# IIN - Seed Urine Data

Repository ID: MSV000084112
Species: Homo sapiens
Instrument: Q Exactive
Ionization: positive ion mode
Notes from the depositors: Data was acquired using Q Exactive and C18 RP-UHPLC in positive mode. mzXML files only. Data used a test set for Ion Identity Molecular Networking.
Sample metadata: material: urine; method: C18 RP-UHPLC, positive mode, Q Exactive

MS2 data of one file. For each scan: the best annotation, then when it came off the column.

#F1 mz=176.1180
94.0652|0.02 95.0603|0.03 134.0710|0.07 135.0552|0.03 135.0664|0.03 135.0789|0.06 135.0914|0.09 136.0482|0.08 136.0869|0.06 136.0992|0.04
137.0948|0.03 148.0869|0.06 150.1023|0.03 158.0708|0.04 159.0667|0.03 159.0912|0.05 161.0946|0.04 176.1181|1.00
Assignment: The ion is C10H14N3+. (p = 0.98). Elutes at 704 s.
Annotated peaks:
  94.0652 = C6H8N+ (C4H6N2 lost)
  95.0603 = C5H7N2+ (C5H7N lost)
  134.0710 = C7H8N3+ (C3H6 lost)
  135.0789 = C7H9N3+•
  135.0914 = C8H11N2+ (C2H3N lost)
  136.0869 = C7H10N3+ (C3H4 lost)
  136.0992 = C8H12N2+•
  137.0948 = C7H11N3+•
  148.0869 = C8H10N3+ (C2H4 lost)
  150.1023 = C8H12N3+ (C2H2 lost)
  159.0912 = C10H11N2+ (NH3 lost)
  161.0946 = C9H11N3+•
  176.1181 = precursor

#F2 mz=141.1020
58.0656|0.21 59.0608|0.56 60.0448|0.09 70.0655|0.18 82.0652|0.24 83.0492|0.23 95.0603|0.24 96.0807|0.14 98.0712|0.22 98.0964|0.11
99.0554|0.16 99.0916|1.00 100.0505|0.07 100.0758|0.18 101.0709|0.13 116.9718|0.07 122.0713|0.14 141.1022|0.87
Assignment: The ion is C7H13N2O+. (p = 1.00). Elutes at 703 s.
Annotated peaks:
  58.0656 = C3H8N+ (C4H5NO lost)
  59.0608 = C2H7N2+ (C5H6O lost)
  60.0448 = C2H6NO+ (C5H7N lost)
  70.0655 = C4H8N+ (C3H5NO lost)
  82.0652 = C5H8N+ (C2H5NO lost)
  83.0492 = C5H7O+ (C2H6N2 lost)
  95.0603 = C5H7N2+ (C2H6O lost)
  96.0807 = C6H10N+ (CH3NO lost)
  98.0964 = C6H12N+ (HNCO lost)
  99.0554 = C4H7N2O+ (C3H6 lost)
  99.0916 = C5H11N2+ (C2H2O lost)
  100.0758 = C5H10NO+ (C2H3N lost)
  101.0709 = C4H9N2O+ (C3H4 lost)
  141.1022 = precursor

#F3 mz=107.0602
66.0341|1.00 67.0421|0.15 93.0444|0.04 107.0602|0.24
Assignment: The ion is C6H7N2+. (p = 1.00). Elutes at 615 s.
Annotated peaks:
  66.0341 = C4H4N+ (C2H3N lost)
  93.0444 = C5H5N2+ (CH2 lost)
  107.0602 = precursor

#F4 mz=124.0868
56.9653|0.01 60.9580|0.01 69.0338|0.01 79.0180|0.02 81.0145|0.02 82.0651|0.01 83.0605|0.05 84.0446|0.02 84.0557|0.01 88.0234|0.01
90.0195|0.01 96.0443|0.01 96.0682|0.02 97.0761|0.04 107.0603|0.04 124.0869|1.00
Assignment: The ion is C6H10N3+. (p = 1.00). Elutes at 468 s.
Annotated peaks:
  82.0651 = C5H8N+ (CH2N2 lost)
  83.0605 = C4H7N2+ (C2H3N lost)
  84.0557 = C3H6N3+ (C3H4 lost)
  97.0761 = C5H9N2+ (HCN lost)
  107.0603 = C6H7N2+ (NH3 lost)
  124.0869 = precursor

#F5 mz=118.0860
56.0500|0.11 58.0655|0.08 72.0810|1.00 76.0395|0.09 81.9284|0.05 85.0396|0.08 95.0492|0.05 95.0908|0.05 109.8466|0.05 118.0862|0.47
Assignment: The ion is C5H12NO2+. (p = 1.00). Elutes at 654 s.
Annotated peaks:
  56.0500 = C3H6N+ (C2H6O2 lost)
  58.0655 = C3H8N+ (C2H4O2 lost)
  72.0810 = C4H10N+ (CH2O2 lost)
  76.0395 = C2H6NO2+ (C3H6 lost)
  118.0862 = precursor

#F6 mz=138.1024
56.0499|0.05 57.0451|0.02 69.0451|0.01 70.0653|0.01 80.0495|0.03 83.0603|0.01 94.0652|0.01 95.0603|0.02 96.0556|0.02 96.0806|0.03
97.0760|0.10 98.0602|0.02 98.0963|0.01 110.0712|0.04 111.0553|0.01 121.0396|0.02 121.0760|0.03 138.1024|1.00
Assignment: The ion is C7H12N3+. (p = 1.00). Elutes at 703 s.
Annotated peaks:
  56.0499 = C3H6N+ (C4H6N2 lost)
  57.0451 = C2H5N2+ (C5H7N lost)
  69.0451 = C3H5N2+ (C4H7N lost)
  70.0653 = C4H8N+ (C3H4N2 lost)
  80.0495 = C5H6N+ (C2H6N2 lost)
  83.0603 = C4H7N2+ (C3H5N lost)
  94.0652 = C6H8N+ (CH4N2 lost)
  95.0603 = C5H7N2+ (C2H5N lost)
  96.0556 = C4H6N3+ (C3H6 lost)
  96.0806 = C6H10N+ (CH2N2 lost)
  97.0760 = C5H9N2+ (C2H3N lost)
  98.0963 = C6H12N+ (CN2 lost)
  110.0712 = C5H8N3+ (C2H4 lost)
  121.0760 = C7H9N2+ (NH3 lost)
  138.1024 = precursor

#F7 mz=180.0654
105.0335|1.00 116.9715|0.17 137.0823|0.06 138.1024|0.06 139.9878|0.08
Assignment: The ion is C9H10NO3+. (p = 1.00). Elutes at 644 s.
Annotated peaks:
  105.0335 = C7H5O+ (C2H5NO2 lost)

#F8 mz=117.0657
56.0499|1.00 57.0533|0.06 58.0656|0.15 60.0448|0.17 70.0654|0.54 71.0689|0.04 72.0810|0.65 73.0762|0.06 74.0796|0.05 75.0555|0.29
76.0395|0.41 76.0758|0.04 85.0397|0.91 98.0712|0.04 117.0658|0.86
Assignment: The ion is C4H9N2O2+. (p = 1.00). Elutes at 703 s.
Annotated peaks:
  56.0499 = C3H6N+ (CH3NO2 lost)
  58.0656 = C3H8N+ (CHNO2 lost)
  60.0448 = C2H6NO+ (C2H3NO lost)
  73.0762 = C3H9N2+ (CO2 lost)
  75.0555 = C2H7N2O+ (C2H2O lost)
  76.0395 = C2H6NO2+ (C2H3N lost)
  85.0397 = C3H5N2O+ (CH4O lost)
  117.0658 = precursor

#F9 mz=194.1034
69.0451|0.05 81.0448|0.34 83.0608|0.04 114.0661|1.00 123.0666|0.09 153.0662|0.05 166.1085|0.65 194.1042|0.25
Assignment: The ion is C8H12N5O+. (p = 0.96). Elutes at 697 s.
Annotated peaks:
  69.0451 = C3H5N2+
  81.0448 = C4H5N2+
  83.0608 = C4H7N2+
  114.0661 = C4H8N3O+ (C4H4N2 lost)
  123.0666 = C5H7N4+ (C3H5NO lost)
  166.1085 = C7H12N5+ (CO lost)
  194.1042 = precursor

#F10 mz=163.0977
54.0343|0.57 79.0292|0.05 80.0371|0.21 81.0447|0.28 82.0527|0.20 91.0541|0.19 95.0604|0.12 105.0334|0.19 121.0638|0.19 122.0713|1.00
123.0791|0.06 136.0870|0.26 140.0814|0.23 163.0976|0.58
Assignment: The ion is C8H11N4+. (p = 1.00). Elutes at 656 s.
Annotated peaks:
  54.0343 = C3H4N+
  79.0292 = C4H3N2+ (C4H8N2 lost)
  80.0371 = C4H4N2+•
  81.0447 = C4H5N2+ (C4H6N2 lost)
  95.0604 = C5H7N2+ (C3H4N2 lost)
  121.0638 = C6H7N3+•
  122.0713 = C6H8N3+ (C2H3N lost)
  136.0870 = C7H10N3+ (HCN lost)
  163.0976 = precursor

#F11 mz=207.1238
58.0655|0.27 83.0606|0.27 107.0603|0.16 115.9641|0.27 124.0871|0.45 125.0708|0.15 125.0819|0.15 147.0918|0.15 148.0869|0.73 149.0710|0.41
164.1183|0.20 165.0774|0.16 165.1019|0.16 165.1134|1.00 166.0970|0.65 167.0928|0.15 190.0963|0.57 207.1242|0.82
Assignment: The ion is C10H15N4O+. (p = 1.00). Elutes at 704 s.
Annotated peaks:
  58.0655 = C3H8N+
  83.0606 = C4H7N2+
  107.0603 = C6H7N2+
  124.0871 = C6H10N3+ (C4H5NO lost)
  125.0708 = C6H9N2O+ (C4H6N2 lost)
  125.0819 = C5H9N4+ (C5H6O lost)
  147.0918 = C9H11N2+ (CH4N2O lost)
  148.0869 = C8H10N3+ (C2H5NO lost)
  149.0710 = C8H9N2O+ (C2H6N2 lost)
  164.1183 = C9H14N3+ (HNCO lost)
  165.0774 = C7H9N4O+ (C3H6 lost)
  165.1019 = C9H13N2O+ (CH2N2 lost)
  165.1134 = C8H13N4+ (C2H2O lost)
  166.0970 = C8H12N3O+ (C2H3N lost)
  167.0928 = C7H11N4O+ (C3H4 lost)
  207.1242 = precursor

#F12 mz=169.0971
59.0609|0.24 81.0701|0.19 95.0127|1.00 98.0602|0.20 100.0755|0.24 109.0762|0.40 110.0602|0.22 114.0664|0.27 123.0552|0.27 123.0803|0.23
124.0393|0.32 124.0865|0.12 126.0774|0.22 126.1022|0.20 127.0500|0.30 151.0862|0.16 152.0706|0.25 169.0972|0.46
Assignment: Ion C8H13N2O2+, likely [M+H]+ of C8H12N2O2; structure open. (p = 0.93). Elutes at 520 s.
Annotated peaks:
  59.0609 = C2H7N2+
  81.0701 = C6H9+ (C2H4N2O2 lost)
  95.0127 = C5H3O2+ (C3H10N2 lost)
  98.0602 = C5H8NO+ (C3H5NO lost)
  100.0755 = C5H10NO+ (C3H3NO lost)
  109.0762 = C6H9N2+ (C2H4O2 lost)
  110.0602 = C6H8NO+ (C2H5NO lost)
  123.0552 = C6H7N2O+ (C2H6O lost)
  124.0393 = C6H6NO2+ (C2H7N lost)
  127.0500 = C5H7N2O2+ (C3H6 lost)
  151.0862 = C8H11N2O+ (H2O lost)
  152.0706 = C8H10NO2+ (NH3 lost)
  169.0972 = precursor
Candidates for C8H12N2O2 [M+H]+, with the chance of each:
  N-(3-aminopropyl)furan-2-carboxamide, NCCCNC(=O)c1ccco1: 0.49
  none of these: 0.51

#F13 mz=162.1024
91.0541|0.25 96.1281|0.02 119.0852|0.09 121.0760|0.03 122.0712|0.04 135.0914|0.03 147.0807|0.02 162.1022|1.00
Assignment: The ion is C9H12N3+. (p = 0.98). Elutes at 576 s.
Annotated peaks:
  91.0541 = C7H7+ (C2H5N3 lost)
  121.0760 = C7H9N2+ (C2H3N lost)
  122.0712 = C6H8N3+ (C3H4 lost)
  135.0914 = C8H11N2+ (HCN lost)
  162.1022 = precursor

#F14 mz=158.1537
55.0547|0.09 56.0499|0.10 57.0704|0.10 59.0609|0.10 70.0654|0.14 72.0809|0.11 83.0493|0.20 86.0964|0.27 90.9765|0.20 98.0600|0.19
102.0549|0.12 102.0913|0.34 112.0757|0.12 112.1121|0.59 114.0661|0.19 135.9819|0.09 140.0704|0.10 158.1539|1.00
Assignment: Ion C9H20NO+, likely [M+H]+ of C9H19NO; structure open. (p = 0.91). Elutes at 554 s.
Annotated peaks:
  55.0547 = C4H7+
  56.0499 = C3H6N+
  57.0704 = C4H9+
  70.0654 = C4H8N+ (C5H12O lost)
  72.0809 = C4H10N+ (C5H10O lost)
  83.0493 = C5H7O+ (C4H13N lost)
  86.0964 = C5H12N+ (C4H8O lost)
  102.0913 = C5H12NO+ (C4H8 lost)
  112.1121 = C7H14N+ (C2H6O lost)
  158.1539 = precursor

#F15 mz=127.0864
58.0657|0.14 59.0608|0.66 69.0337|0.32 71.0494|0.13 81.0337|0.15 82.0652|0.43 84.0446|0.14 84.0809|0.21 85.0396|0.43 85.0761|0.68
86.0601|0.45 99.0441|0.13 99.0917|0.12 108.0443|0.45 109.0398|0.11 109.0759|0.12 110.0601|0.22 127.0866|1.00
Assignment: The ion is C6H11N2O+. (p = 0.99). Elutes at 526 s.
Annotated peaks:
  58.0657 = C3H8N+ (C3H3NO lost)
  59.0608 = C2H7N2+ (C4H4O lost)
  69.0337 = C4H5O+ (C2H6N2 lost)
  71.0494 = C4H7O+ (C2H4N2 lost)
  81.0337 = C5H5O+ (CH6N2 lost)
  82.0652 = C5H8N+ (CH3NO lost)
  84.0446 = C4H6NO+ (C2H5N lost)
  84.0809 = C5H10N+ (HNCO lost)
  85.0396 = C3H5N2O+ (C3H6 lost)
  85.0761 = C4H9N2+ (C2H2O lost)
  86.0601 = C4H8NO+ (C2H3N lost)
  99.0917 = C5H11N2+ (CO lost)
  109.0759 = C6H9N2+ (H2O lost)
  110.0601 = C6H8NO+ (NH3 lost)
  127.0866 = precursor

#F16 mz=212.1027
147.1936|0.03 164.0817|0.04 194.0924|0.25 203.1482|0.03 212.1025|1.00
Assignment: The ion is C9H14N3O3+. (p = 0.90). Elutes at 602 s.
Annotated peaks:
  164.0817 = C8H10N3O+ (CH4O2 lost)
  194.0924 = C9H12N3O2+ (H2O lost)
  212.1025 = precursor
Candidates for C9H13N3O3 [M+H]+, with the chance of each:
  Nc1ncc(C2CCC(CO)O2)c(=O)[nH]1: 0.06
  5-(2-aminopyrimidin-5-yl)-2-(hydroxymethyl)oxolan-3-ol, Nc1ncc(C2CC(O)C(CO)O2)cn1: 0.04
  Nc1ccn(C2CC2(CO)CO)c(=O)n1: 0.03
  none of these: 0.87

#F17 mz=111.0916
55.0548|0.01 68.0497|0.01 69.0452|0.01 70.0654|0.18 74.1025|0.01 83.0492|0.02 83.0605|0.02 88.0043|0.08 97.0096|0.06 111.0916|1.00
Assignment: The ion is C6H11N2+. (p = 1.00). Elutes at 621 s.
Annotated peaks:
  55.0548 = C4H7+ (C2H4N2 lost)
  68.0497 = C4H6N+ (C2H5N lost)
  69.0452 = C3H5N2+ (C3H6 lost)
  70.0654 = C4H8N+ (C2H3N lost)
  83.0605 = C4H7N2+ (C2H4 lost)
  111.0916 = precursor

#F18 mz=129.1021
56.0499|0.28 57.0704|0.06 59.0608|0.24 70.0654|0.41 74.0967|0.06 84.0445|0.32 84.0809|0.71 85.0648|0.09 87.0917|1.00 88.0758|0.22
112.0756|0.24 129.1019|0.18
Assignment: The ion is C6H13N2O+. (p = 1.00). Elutes at 587 s.
Annotated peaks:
  56.0499 = C3H6N+ (C3H7NO lost)
  57.0704 = C4H9+ (C2H4N2O lost)
  59.0608 = C2H7N2+ (C4H6O lost)
  70.0654 = C4H8N+ (C2H5NO lost)
  74.0967 = C4H12N+ (C2HNO lost)
  84.0445 = C4H6NO+ (C2H7N lost)
  84.0809 = C5H10N+ (CH3NO lost)
  85.0648 = C5H9O+ (CH4N2 lost)
  87.0917 = C4H11N2+ (C2H2O lost)
  88.0758 = C4H10NO+ (C2H3N lost)
  112.0756 = C6H10NO+ (NH3 lost)
  129.1019 = precursor

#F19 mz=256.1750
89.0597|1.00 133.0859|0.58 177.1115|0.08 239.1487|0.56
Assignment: C10H22O6, seen as [M+NH4]+; assigned to pentaethylene glycol, OCCOCCOCCOCCOCCO. (p = 0.91). Elutes at 704 s.
Annotated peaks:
  89.0597 = C4H9O2+
  133.0859 = C6H13O3+
  177.1115 = C8H17O4+ (C2H9NO2 lost)
  239.1487 = C10H23O6+ (NH3 lost)
Candidates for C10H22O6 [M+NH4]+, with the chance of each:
  pentaethylene glycol, OCCOCCOCCOCCOCCO: 0.91
  none of these: 0.09

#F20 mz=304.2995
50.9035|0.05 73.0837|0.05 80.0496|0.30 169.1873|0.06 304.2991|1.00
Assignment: The ion is C21H38N+. (p = 1.00). Elutes at 530 s.
Annotated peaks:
  80.0496 = C5H6N+
  304.2991 = precursor

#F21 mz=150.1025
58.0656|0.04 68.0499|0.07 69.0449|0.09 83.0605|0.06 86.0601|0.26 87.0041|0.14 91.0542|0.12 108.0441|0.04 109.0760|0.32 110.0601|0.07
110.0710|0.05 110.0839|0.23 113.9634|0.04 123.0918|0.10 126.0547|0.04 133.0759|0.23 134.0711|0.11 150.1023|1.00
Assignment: The ion is C8H12N3+. (p = 0.99). Elutes at 558 s.
Annotated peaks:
  58.0656 = C3H8N+ (C5H4N2 lost)
  68.0499 = C4H6N+ (C4H6N2 lost)
  69.0449 = C3H5N2+ (C5H7N lost)
  83.0605 = C4H7N2+ (C4H5N lost)
  91.0542 = C7H7+ (CH5N3 lost)
  109.0760 = C6H9N2+ (C2H3N lost)
  110.0710 = C5H8N3+ (C3H4 lost)
  123.0918 = C7H11N2+ (HCN lost)
  133.0759 = C8H9N2+ (NH3 lost)
  134.0711 = C7H8N3+ (CH4 lost)
  150.1023 = precursor

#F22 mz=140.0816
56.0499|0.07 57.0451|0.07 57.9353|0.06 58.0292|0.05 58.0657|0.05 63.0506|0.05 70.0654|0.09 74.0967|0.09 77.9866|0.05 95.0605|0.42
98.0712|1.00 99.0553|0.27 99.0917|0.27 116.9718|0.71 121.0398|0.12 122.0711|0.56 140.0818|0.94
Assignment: Ion C6H10N3O+, likely [M+H]+ of C6H9N3O; structure open. Likely class: Organonitrogen compounds. (p = 0.97). Elutes at 602 s.
Annotated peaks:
  56.0499 = C3H6N+ (C3H4N2O lost)
  57.0451 = C2H5N2+ (C4H5NO lost)
  58.0292 = C2H4NO+ (C4H6N2 lost)
  58.0657 = C3H8N+ (C3H2N2O lost)
  70.0654 = C4H8N+ (C2H2N2O lost)
  95.0605 = C5H7N2+ (CH3NO lost)
  98.0712 = C4H8N3+ (C2H2O lost)
  99.0553 = C4H7N2O+ (C2H3N lost)
  122.0711 = C6H8N3+ (H2O lost)
  140.0818 = precursor
